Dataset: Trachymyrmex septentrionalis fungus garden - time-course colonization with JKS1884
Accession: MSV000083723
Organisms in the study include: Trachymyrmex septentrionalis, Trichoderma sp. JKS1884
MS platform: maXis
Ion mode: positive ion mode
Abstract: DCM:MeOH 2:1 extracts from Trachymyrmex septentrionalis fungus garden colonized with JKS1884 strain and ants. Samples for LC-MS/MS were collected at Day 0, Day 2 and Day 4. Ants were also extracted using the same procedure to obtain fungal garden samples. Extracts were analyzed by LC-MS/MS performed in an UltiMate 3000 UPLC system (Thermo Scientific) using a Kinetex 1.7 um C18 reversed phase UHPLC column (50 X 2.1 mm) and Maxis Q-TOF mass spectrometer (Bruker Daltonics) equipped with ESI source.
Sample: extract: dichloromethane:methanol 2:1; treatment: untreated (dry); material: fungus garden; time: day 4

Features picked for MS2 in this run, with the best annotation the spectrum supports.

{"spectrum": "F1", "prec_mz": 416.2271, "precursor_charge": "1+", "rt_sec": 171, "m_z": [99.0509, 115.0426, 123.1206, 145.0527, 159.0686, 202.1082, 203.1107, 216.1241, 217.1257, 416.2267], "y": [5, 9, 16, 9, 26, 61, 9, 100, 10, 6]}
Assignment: Ion C20H34NO8+, likely [M+H]+ of C20H33NO8; structure open. Estimated probability 0.97.
Peaks: 416.2267 = C20H34NO8+ (precursor); 216.1241 = C10H18NO4+; 202.1082 = C9H16NO4+; 159.0686 = C10H9NO+•
Possible structures for C20H33NO8 [M+H]+ (probability): COC(=O)CCC(=O)OCCN1C(C)(C)CC(OC(=O)CCC(=O)O)CC1(C)C (in silico): 0.17; none of these: 0.83

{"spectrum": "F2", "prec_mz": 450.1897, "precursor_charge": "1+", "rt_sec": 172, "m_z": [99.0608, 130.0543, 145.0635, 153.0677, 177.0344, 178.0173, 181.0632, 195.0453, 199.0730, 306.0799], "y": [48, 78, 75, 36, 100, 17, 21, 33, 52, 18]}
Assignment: Ion C18H32N3O8S+, likely [M+H]+ of C18H31N3O8S; structure open. Likely class: Carboxylic acids and derivatives. Estimated probability 0.93.
Peaks: 306.0799 = C15H16NO4S+ (loss of C3H16N2O4); 199.0730 = C8H11N2O4+; 181.0632 = C11H7N3+•; 178.0173 = C5H8NO4S+; 153.0677 = C7H9N2O2+; 145.0635 = C8H7N3+•; 130.0543 = C8H6N2+•

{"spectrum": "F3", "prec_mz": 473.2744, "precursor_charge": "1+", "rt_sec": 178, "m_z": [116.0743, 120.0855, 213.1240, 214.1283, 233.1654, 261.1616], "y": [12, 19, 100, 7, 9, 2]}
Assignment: Ion formula C25H37N4O5+; adduct and structure open. Likely class: Polypeptides. Estimated probability 0.98.
Peaks: 233.1654 = C14H21N2O+; 213.1240 = C10H17N2O3+

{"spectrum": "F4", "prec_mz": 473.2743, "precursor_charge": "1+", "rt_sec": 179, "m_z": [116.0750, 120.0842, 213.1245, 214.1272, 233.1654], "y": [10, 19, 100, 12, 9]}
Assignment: Ion formula C25H37N4O5+; adduct and structure open. Likely class: Polypeptides. Estimated probability 0.98.
Peaks: 233.1654 = C14H21N2O+; 213.1245 = C10H17N2O3+

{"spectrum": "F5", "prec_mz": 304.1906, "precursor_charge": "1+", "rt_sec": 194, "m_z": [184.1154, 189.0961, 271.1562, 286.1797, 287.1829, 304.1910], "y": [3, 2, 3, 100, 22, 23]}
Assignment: Ion formula C18H26NO3+; adduct and structure open. Estimated probability 1.00.
Peaks: 304.1910 = C18H26NO3+ (precursor); 286.1797 = C18H24NO2+ (loss of H2O)

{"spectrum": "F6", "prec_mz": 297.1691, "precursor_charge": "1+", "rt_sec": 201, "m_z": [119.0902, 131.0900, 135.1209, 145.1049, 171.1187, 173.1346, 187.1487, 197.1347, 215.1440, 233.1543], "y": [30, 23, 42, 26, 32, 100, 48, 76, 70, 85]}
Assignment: Ion C16H25O5+, likely [M+H]+ of C16H24O5; structure open. Estimated probability 0.95.
Peaks: 233.1543 = C15H21O2+ (loss of CH2O2 + H2O); 215.1440 = C15H19O+ (loss of CH6O4); 197.1347 = C15H17+ (loss of CH8O5); 187.1487 = C14H19+ (loss of C2H6O5); 173.1346 = C13H17+ (loss of C3H8O5); 171.1187 = C13H15+ (loss of C3H10O5)

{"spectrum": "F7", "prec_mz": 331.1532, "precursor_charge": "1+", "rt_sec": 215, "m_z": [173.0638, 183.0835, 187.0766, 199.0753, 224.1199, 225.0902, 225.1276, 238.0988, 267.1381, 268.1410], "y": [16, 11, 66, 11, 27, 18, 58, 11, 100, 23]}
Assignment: Ion C19H23O5+, likely [M+H]+ of C19H22O5; structure open. Estimated probability 0.98.
Peaks: 267.1381 = C18H19O2+ (loss of CH2O2 + H2O); 238.0988 = C16H14O2+•; 225.1276 = C16H17O+ (loss of C3H6O4); 224.1199 = C16H16O+•; 199.0753 = C13H11O2+ (loss of C6H12O3); 187.0766 = C12H11O2+ (loss of C7H12O3)

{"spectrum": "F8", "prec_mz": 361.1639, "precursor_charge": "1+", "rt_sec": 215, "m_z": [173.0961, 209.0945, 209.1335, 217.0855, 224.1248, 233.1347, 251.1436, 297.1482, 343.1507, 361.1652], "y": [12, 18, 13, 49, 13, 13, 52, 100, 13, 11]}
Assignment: Ion C20H25O6+, likely [M+H]+ of C20H24O6; structure open. Estimated probability 0.91.
Peaks: 361.1652 = C20H25O6+ (precursor); 297.1482 = C19H21O3+ (loss of CH2O2 + H2O); 251.1436 = C18H19O+ (loss of C2H6O5); 233.1347 = C18H17+ (loss of C2H8O6); 209.1335 = C16H17+ (loss of C4H8O6); 173.0961 = C12H13O+ (loss of C8H12O5)

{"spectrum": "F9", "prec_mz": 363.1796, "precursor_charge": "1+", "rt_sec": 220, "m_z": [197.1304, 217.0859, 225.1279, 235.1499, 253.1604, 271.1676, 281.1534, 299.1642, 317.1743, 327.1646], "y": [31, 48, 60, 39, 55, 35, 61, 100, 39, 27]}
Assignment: Ion C20H27O6+, likely [M+H]+ of C20H26O6; structure open. Estimated probability 0.91.
Peaks: 317.1743 = C19H25O4+ (loss of CH2O2); 299.1642 = C19H23O3+ (loss of CH2O2 + H2O); 281.1534 = C19H21O2+ (loss of CH6O4); 253.1604 = C18H21O+ (loss of C2H6O5); 235.1499 = C18H19+ (loss of C2H8O6); 225.1279 = C16H17O+ (loss of C4H10O5); 217.0859 = C13H13O3+ (loss of C7H14O3)

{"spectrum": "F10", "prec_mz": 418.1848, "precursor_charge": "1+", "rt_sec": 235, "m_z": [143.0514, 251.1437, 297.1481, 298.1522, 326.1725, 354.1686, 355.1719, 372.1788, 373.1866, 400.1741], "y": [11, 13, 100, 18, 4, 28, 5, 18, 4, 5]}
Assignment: Ion formula C22H28NO7+; adduct and structure open. Estimated probability 0.97.
Peaks: 354.1686 = C18H26O7+•; 297.1481 = C19H21O3+ (loss of C3H7NO4); 251.1437 = C18H19O+ (loss of C4H9NO6)

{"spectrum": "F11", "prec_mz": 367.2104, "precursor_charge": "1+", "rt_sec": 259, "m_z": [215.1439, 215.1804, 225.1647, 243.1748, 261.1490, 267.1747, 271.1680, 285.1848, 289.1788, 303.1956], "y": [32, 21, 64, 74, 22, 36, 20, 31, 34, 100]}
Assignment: Ion C20H31O6+, likely [M+H]+ of C20H30O6; structure open. Estimated probability 0.92.
Peaks: 303.1956 = C19H27O3+ (loss of CH2O2 + H2O); 285.1848 = C19H25O2+ (loss of CH6O4); 267.1747 = C19H23O+ (loss of CH8O5); 261.1490 = C16H21O3+ (loss of C4H10O3); 243.1748 = C17H23O+ (loss of C3H8O5); 225.1647 = C17H21+ (loss of C3H10O6); 215.1804 = C16H23+ (loss of C4H8O6); 215.1439 = C15H19O+ (loss of C5H12O5)

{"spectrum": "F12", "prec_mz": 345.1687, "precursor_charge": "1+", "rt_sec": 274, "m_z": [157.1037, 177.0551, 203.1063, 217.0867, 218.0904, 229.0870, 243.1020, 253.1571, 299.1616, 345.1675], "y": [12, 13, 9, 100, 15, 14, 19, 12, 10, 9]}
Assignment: Ion C20H25O5+, likely [M+H]+ of C20H24O5; structure open. Likely class: Prenol lipids. Estimated probability 0.97.
Peaks: 345.1675 = C20H25O5+ (precursor); 243.1020 = C15H15O3+ (loss of C5H10O2); 229.0870 = C14H13O3+ (loss of C6H12O2); 217.0867 = C13H13O3+ (loss of C7H12O2); 177.0551 = C10H9O3+ (loss of C10H16O2)
Possible structures for C20H24O5 [M+H]+ (probability): CC(C(=O)O)c1ccc2c(c1)C(=O)CC1C(C)(C(=O)O)CCCC21C (in silico): 0.19; CC1(C(=O)O)CCCC2(C)C3=C(CCC12)C(=O)C1=C(CC3)C(=O)OC1: 0.05; none of these: 0.76

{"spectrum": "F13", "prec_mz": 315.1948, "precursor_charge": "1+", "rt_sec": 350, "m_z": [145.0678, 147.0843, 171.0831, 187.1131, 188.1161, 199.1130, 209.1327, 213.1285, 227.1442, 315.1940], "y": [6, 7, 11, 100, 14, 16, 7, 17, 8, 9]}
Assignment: Level 2: 1,4a-dimethyl-9-oxo-7-propan-2-yl-3,4,10,10a-tetrahydro-2H-phenanthrene-1-carboxylic acid | C20H26O3 | [M+H]+ | CC(C)c1ccc2c(c1)C(=O)CC1C(C)(C(=O)O)CCCC21C. Belongs to Prenol lipids.
Peaks: 315.1940 = C20H27O3+ (precursor); 227.1442 = C16H19O+ (loss of C4H8O2); 213.1285 = C15H17O+ (loss of C5H10O2); 209.1327 = C16H17+ (loss of C4H10O3); 199.1130 = C14H15O+ (loss of C6H12O2); 187.1131 = C13H15O+ (loss of C7H12O2)

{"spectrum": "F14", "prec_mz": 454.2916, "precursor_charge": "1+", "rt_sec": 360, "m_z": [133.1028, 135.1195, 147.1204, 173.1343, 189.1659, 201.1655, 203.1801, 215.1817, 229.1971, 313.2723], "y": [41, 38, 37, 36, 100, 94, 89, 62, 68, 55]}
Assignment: Fragments are those of a lysophosphatidylethanolamine. Mass fits LPE 16:0, C21H44NO7P, as [M+H]+.
Peaks: 229.1971 = C17H25+; 215.1817 = C16H23+; 203.1801 = C15H23+; 201.1655 = C15H21+; 189.1659 = C14H21+; 173.1343 = C13H17+; 133.1028 = C10H13+

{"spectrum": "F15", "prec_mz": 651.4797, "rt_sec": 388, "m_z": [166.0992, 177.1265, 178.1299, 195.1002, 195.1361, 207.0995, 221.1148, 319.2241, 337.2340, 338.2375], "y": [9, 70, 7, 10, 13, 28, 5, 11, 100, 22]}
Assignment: No annotation.

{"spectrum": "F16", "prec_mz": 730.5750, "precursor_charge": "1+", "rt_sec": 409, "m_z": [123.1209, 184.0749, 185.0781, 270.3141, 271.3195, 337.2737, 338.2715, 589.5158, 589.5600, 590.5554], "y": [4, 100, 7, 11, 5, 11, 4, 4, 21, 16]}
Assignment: Ion formula C41H81NO7P+; adduct and structure open. Likely class: Glycerophospholipids. Estimated probability 0.99.
Peaks: 590.5554 = C38H72NO3+ (loss of C3H9O4P); 589.5600 = C39H73O3+ (loss of C2H8NO4P); 338.2715 = C20H36NO3+; 337.2737 = C21H37O3+; 184.0749 = C5H15NO4P+

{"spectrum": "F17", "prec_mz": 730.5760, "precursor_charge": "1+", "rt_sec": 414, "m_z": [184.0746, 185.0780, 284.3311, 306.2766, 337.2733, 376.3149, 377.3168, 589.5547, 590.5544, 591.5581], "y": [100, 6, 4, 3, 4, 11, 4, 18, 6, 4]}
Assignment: Ion formula C41H81NO7P+; adduct and structure open. Likely class: Glycerophospholipids. Estimated probability 0.99.
Peaks: 590.5544 = C38H72NO3+ (loss of C3H9O4P); 589.5547 = C39H73O3+ (loss of C2H8NO4P); 284.3311 = C19H42N+; 184.0746 = C5H15NO4P+

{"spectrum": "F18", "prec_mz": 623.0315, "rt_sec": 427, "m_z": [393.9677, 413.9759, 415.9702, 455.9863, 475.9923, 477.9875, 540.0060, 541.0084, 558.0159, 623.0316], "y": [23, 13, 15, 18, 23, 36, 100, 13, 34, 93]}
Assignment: No confident match or formula.

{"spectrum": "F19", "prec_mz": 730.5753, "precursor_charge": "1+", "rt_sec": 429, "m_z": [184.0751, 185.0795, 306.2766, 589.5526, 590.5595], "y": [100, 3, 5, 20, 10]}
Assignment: Ion formula C41H81NO7P+; adduct and structure open. Likely class: Glycerophospholipids. Estimated probability 0.99.
Peaks: 184.0751 = C5H15NO4P+

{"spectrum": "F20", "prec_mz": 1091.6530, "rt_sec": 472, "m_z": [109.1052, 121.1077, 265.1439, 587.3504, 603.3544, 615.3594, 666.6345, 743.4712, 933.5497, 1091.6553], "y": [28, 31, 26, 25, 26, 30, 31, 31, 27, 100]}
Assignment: Unknown.

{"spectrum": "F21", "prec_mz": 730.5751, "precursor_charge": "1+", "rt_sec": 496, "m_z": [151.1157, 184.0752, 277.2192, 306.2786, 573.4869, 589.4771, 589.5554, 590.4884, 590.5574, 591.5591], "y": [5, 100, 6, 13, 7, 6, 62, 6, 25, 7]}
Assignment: Ion formula C41H81NO7P+; adduct and structure open. Likely class: Glycerophospholipids. Estimated probability 0.99.
Peaks: 589.5554 = C39H73O3+ (loss of C2H8NO4P); 277.2192 = C18H29O2+; 184.0752 = C5H15NO4P+

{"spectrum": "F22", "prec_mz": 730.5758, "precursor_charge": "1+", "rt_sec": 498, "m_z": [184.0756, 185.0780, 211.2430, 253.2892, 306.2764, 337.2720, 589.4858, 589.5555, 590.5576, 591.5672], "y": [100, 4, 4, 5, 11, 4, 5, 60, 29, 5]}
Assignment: Ion formula C41H81NO7P+; adduct and structure open. Likely class: Glycerophospholipids. Estimated probability 0.99.
Peaks: 589.5555 = C39H73O3+ (loss of C2H8NO4P); 253.2892 = C18H37+; 184.0756 = C12H10NO+

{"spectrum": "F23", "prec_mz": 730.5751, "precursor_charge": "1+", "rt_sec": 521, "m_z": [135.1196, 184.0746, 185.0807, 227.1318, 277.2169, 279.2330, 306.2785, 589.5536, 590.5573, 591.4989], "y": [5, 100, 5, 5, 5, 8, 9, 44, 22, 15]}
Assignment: Ion formula C41H81NO7P+; adduct and structure open. Likely class: Glycerophospholipids. Estimated probability 0.99.
Peaks: 279.2330 = C18H31O2+; 277.2169 = C18H29O2+; 184.0746 = C5H15NO4P+

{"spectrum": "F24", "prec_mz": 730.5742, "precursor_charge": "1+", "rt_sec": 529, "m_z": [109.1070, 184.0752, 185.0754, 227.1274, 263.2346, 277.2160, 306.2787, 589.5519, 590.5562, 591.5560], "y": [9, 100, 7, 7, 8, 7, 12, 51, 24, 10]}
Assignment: Ion formula C41H81NO7P+; adduct and structure open. Likely class: Glycerophospholipids. Estimated probability 0.99.
Peaks: 306.2787 = C20H36NO+; 277.2160 = C18H29O2+; 227.1274 = C12H19O4+; 184.0752 = C5H15NO4P+

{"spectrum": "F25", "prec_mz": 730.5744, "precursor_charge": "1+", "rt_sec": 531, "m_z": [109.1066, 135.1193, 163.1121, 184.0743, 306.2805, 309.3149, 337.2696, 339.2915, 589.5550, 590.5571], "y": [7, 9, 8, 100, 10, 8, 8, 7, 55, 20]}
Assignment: Ion formula C41H81NO7P+; adduct and structure open. Likely class: Glycerophospholipids. Estimated probability 0.99.
Peaks: 589.5550 = C39H73O3+ (loss of C2H8NO4P); 339.2915 = C21H39O3+; 309.3149 = C21H41O+; 306.2805 = C20H36NO+; 184.0743 = C5H15NO4P+; 163.1121 = C11H15O+

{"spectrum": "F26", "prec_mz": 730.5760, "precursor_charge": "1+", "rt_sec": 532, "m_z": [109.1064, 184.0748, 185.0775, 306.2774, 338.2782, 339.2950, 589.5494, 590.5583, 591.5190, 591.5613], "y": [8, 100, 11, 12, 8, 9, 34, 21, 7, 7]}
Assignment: Ion formula C41H81NO7P+; adduct and structure open. Likely class: Glycerophospholipids. Estimated probability 0.99.
Peaks: 184.0748 = C5H15NO4P+

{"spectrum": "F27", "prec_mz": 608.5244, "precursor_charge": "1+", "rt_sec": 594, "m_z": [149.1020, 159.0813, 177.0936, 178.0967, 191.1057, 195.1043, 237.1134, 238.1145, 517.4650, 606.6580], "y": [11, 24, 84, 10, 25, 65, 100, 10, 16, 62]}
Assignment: Ion formula C37H70NO5+; adduct and structure open. Estimated probability 0.91.
Peaks: 517.4650 = C34H61O3+ (loss of C3H9NO2); 237.1134 = C13H17O4+; 195.1043 = C14H13N+•; 159.0813 = C11H11O+
